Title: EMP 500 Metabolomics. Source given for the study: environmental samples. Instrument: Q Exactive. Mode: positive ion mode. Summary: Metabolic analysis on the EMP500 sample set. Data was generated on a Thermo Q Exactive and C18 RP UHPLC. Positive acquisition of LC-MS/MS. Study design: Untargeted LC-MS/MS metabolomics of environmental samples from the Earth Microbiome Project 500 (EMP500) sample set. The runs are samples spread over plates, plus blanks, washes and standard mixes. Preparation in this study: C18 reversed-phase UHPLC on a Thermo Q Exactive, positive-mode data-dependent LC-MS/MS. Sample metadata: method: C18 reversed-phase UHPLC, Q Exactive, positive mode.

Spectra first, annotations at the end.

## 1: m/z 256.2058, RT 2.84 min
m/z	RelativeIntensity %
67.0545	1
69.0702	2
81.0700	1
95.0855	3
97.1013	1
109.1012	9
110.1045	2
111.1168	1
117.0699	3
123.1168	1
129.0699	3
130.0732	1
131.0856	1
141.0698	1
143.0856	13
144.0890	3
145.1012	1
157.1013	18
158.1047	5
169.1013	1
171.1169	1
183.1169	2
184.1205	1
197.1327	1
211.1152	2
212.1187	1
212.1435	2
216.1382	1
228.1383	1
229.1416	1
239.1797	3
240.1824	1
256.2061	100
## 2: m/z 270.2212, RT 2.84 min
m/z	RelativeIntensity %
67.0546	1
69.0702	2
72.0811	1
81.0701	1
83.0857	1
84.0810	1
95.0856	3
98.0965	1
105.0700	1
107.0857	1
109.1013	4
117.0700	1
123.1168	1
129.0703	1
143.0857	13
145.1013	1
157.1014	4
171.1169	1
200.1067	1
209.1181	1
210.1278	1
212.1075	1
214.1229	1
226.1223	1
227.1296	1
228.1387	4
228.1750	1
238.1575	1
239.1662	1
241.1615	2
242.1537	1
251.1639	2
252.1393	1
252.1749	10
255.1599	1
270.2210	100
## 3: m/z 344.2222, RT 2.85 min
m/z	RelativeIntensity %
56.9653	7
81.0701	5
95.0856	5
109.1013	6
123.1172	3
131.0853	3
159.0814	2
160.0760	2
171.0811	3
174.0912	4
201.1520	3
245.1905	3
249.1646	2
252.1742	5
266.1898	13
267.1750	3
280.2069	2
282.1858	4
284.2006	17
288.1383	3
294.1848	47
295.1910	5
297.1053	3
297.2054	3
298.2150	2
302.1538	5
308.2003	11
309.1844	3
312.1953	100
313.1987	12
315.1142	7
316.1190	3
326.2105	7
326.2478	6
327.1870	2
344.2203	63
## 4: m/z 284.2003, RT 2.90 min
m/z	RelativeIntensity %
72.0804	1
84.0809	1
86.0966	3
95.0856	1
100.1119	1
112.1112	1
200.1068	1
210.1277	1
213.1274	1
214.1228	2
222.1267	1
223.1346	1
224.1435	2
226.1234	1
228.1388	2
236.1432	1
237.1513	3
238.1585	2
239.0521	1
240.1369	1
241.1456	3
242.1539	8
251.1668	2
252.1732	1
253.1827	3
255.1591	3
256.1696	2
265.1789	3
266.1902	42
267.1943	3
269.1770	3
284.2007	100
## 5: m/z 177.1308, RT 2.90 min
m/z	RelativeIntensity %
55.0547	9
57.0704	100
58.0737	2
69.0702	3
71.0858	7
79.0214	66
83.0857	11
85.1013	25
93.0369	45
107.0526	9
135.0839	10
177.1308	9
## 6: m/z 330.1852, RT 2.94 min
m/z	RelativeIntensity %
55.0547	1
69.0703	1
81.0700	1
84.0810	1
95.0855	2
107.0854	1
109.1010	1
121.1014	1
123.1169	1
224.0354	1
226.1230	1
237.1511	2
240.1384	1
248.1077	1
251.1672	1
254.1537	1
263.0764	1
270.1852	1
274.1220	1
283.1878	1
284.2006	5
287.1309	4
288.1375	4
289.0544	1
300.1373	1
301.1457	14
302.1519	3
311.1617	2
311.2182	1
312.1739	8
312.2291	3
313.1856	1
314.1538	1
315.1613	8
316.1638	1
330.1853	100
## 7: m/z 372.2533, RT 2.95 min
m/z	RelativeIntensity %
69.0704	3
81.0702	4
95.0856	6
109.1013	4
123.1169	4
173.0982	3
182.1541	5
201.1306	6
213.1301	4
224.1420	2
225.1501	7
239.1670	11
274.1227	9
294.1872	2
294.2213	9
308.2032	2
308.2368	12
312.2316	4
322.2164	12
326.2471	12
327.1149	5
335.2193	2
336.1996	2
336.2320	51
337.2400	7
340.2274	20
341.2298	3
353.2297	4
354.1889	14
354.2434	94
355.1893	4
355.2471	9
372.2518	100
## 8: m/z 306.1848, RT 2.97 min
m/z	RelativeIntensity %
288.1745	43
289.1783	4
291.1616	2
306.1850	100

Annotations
1 (256.2058): Composition C18H26N+; not identified further. Estimated probability 1.00.
Peak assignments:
67.0545 C5H7+ (C13H19N lost)
69.0702 C5H9+ (C13H17N lost)
81.0700 C6H9+ (C12H17N lost)
95.0855 C7H11+ (C11H15N lost)
97.1013 C7H13+ (C11H13N lost)
109.1012 C8H13+ (C10H13N lost)
111.1168 C8H15+ (C10H11N lost)
117.0699 C9H9+ (C9H17N lost)
123.1168 C9H15+ (C9H11N lost)
129.0699 C10H9+ (C8H17N lost)
131.0856 C10H11+ (C8H15N lost)
141.0698 C11H9+ (C7H17N lost)
143.0856 C11H11+ (C7H15N lost)
157.1013 C12H13+ (C6H13N lost)
169.1013 C13H13+ (C5H13N lost)
171.1169 C13H15+ (C5H11N lost)
183.1169 C14H15+ (C4H11N lost)
212.1435 C15H18N+ (C3H8 lost)
239.1797 C18H23+ (NH3 lost)
256.2061 C18H26N+ (precursor)
2 (270.2212): Composition C19H28N+; not identified further. Estimated probability 0.95.
Peak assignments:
67.0546 C5H7+
69.0702 C5H9+
72.0811 C4H10N+ (C15H18 lost)
81.0701 C6H9+ (C13H19N lost)
83.0857 C6H11+ (C13H17N lost)
84.0810 C5H10N+ (C14H18 lost)
95.0856 C7H11+ (C12H17N lost)
98.0965 C6H12N+ (C13H16 lost)
105.0700 C8H9+ (C11H19N lost)
107.0857 C8H11+ (C11H17N lost)
109.1013 C8H13+ (C11H15N lost)
117.0700 C9H9+ (C10H19N lost)
123.1168 C9H15+ (C10H13N lost)
129.0703 C10H9+ (C9H19N lost)
143.0857 C11H11+ (C8H17N lost)
145.1013 C11H13+ (C8H15N lost)
157.1014 C12H13+ (C7H15N lost)
171.1169 C13H15+ (C6H13N lost)
228.1750 C16H22N+ (C3H6 lost)
270.2210 C19H28N+ (precursor)
3 (344.2222): Likely formula C21H29NO3 ([M+H]+, ion C21H30NO3+).
Peak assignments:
81.0701 C6H9+
95.0856 C7H11+
109.1013 C8H13+
174.0912 C11H12NO+ (C10H18O2 lost)
252.1742 C18H22N+ (C3H8O3 lost)
266.1898 C19H24N+ (C2H6O3 lost)
282.1858 C19H24NO+ (C2H6O2 lost)
284.2006 C19H26NO+ (C2H4O2 lost)
294.1848 C20H24NO+ (CH6O2 lost)
308.2003 C21H26NO+ (2 H2O lost)
312.1953 C20H26NO2+ (CH4O lost)
326.2105 C21H28NO2+ (H2O lost)
344.2203 C21H30NO3+ (precursor)
4 (284.2003): Composition C19H26NO+; not identified further. Possibly an in-source product of 3.
Peak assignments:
86.0966 C5H12N+ (C14H14O lost)
214.1228 C14H16NO+ (C5H10 lost)
224.1435 C16H18N+ (C3H8O lost)
228.1388 C15H18NO+ (C4H8 lost)
242.1539 C16H20NO+ (C3H6 lost)
266.1902 C19H24N+ (H2O lost)
284.2007 C19H26NO+ (precursor)
5 (177.1308): Likely formula C9H20OS ([M+H]+, ion C9H21OS+). Estimated probability 0.97.
Peak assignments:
55.0547 C4H7+ (C5H14OS lost)
57.0704 C4H9+ (C5H12OS lost)
71.0858 C5H11+ (C4H10OS lost)
79.0214 C2H7OS+ (C7H14 lost)
83.0857 C6H11+ (C3H10OS lost)
85.1013 C6H13+ (C3H8OS lost)
93.0369 C3H9OS+ (C6H12 lost)
107.0526 C4H11OS+ (C5H10 lost)
135.0839 C6H15OS+ (C3H6 lost)
177.1308 C9H21OS+ (precursor)
Possible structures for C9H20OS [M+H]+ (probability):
1-hydroxysulfanylnonane, CCCCCCCCCSO, p=0.23
not listed, p=0.77
6 (330.1852): Tentative composition C23H24NO+. Estimated probability 0.81.
Peak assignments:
55.0547 C4H7+
69.0703 C5H9+
81.0700 C6H9+
84.0810 C5H10N+
95.0855 C7H11+
107.0854 C8H11+
109.1010 C8H13+
121.1014 C9H13+
123.1169 C9H15+
226.1230 C15H16NO+ (C8H8 lost)
237.1511 C17H19N+•
240.1384 C16H18NO+ (C7H6 lost)
248.1077 C17H14NO+ (C6H10 lost)
254.1537 C17H20NO+ (C6H4 lost)
274.1220 C19H16NO+ (C4H8 lost)
287.1309 C20H17NO+•
288.1375 C20H18NO+ (C3H6 lost)
300.1373 C21H18NO+ (C2H6 lost)
301.1457 C21H19NO+•
312.1739 C23H22N+ (H2O lost)
314.1538 C22H20NO+ (CH4 lost)
315.1613 C22H21NO+•
330.1853 C23H24NO+ (precursor)
7 (372.2533): Likely formula C23H33NO3 ([M+H]+, ion C23H34NO3+). Estimated probability 0.85.
Peak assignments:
81.0702 C6H9+
95.0856 C7H11+
109.1013 C8H13+
123.1169 C9H15+
182.1541 C11H20NO+ (C12H14O2 lost)
239.1670 C17H21N+•
294.2213 C21H28N+ (C2H6O3 lost)
308.2368 C22H30N+ (CH2O2 + H2O lost)
322.2164 C22H28NO+ (CH6O2 lost)
326.2471 C22H32NO+ (CH2O2 lost)
336.2320 C23H30NO+ (2 H2O lost)
340.2274 C22H30NO2+ (CH4O lost)
354.2434 C23H32NO2+ (H2O lost)
372.2518 C23H34NO3+ (precursor)
8 (306.1848): Tentative composition C21H24NO+. Estimated probability 0.68.
Peak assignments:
288.1745 C21H22N+ (H2O lost)
306.1850 C21H24NO+ (precursor)
Possible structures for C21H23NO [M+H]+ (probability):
CN1CCC(C2(O)c3ccccc3C=Cc3ccccc32)CC1, p=0.22
Diferidin, OC(C#CCN1CCCCC1)(c1ccccc1)c1ccccc1, p=0.13
1-[2-(2,2,4,5-tetramethyl-1H-quinolin-6-yl)phenyl]ethanone, CC(=O)c1ccccc1-c1ccc2c(c1C)C(C)=CC(C)(C)N2, p=0.09
not listed, p=0.56
